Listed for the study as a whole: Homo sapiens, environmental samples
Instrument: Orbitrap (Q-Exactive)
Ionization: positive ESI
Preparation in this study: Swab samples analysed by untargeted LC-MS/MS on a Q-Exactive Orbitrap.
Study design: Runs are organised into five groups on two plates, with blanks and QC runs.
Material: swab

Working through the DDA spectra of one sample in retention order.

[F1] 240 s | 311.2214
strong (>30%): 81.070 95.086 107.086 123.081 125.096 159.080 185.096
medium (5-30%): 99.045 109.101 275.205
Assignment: Ion formula C18H31O4+; adduct and structure open. (p = 1.00).
Annotated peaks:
m/z 159.080 C11H11O+
m/z 109.101 C8H13+
m/z 107.086 C8H11+
m/z 99.045 C5H7O2+
m/z 95.086 C7H11+
m/z 81.070 C6H9+

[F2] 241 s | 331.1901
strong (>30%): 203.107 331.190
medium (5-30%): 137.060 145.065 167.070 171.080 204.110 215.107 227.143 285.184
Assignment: Ion formula C20H27O4+; adduct and structure open. Likely class: Prenol lipids. (p = 1.00).
Annotated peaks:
m/z 331.190 C20H27O4+ precursor
m/z 285.184 C19H25O2+ (CH2O2 lost)
m/z 227.143 C16H19O+
m/z 215.107 C14H15O2+
m/z 203.107 C13H15O2+
m/z 171.080 C12H11O+
m/z 167.070 C9H11O3+
m/z 145.065 C10H9O+
m/z 137.060 C8H9O2+

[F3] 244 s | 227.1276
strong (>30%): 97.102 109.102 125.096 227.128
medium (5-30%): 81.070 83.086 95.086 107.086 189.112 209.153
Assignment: Ion formula C12H19O4+; adduct and structure open. May be an in-source fragment. (p = 0.99).
Annotated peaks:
m/z 227.128 C12H19O4+ precursor
m/z 189.112 C9H17O4+ (C3H2 lost)
m/z 109.102 C8H13+
m/z 107.086 C8H11+
m/z 97.102 C7H13+
m/z 95.086 C7H11+
m/z 83.086 C6H11+
m/z 81.070 C6H9+

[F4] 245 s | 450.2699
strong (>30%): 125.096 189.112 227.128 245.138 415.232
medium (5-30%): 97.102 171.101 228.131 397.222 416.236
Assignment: Ion formula probably C21H40NO9+.
Annotated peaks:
m/z 415.232 C21H35O8+ (H2O + NH3 lost)
m/z 397.222 C21H33O7+ (2 H2O + NH3 lost)
m/z 245.138 C12H21O5+
m/z 227.128 C12H19O4+
m/z 189.112 C9H17O4+
m/z 171.101 C9H15O3+
m/z 97.102 C7H13+

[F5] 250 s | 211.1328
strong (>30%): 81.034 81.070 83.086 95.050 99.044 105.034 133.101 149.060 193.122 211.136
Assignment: Not annotated.

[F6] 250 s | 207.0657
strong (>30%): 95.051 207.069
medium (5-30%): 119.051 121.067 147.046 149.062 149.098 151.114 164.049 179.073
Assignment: Unknown.

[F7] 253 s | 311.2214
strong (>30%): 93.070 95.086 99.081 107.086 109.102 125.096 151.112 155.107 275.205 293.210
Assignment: Ion formula C18H31O4+; adduct and structure open. (p = 1.00).
Annotated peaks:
m/z 293.210 C18H29O3+ (H2O lost)
m/z 155.107 C9H15O2+
m/z 151.112 C10H15O+
m/z 109.102 C8H13+
m/z 107.086 C8H11+
m/z 99.081 C6H11O+
m/z 95.086 C7H11+
m/z 93.070 C7H9+

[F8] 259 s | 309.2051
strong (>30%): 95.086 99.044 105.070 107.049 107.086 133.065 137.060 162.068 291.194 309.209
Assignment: No annotation.
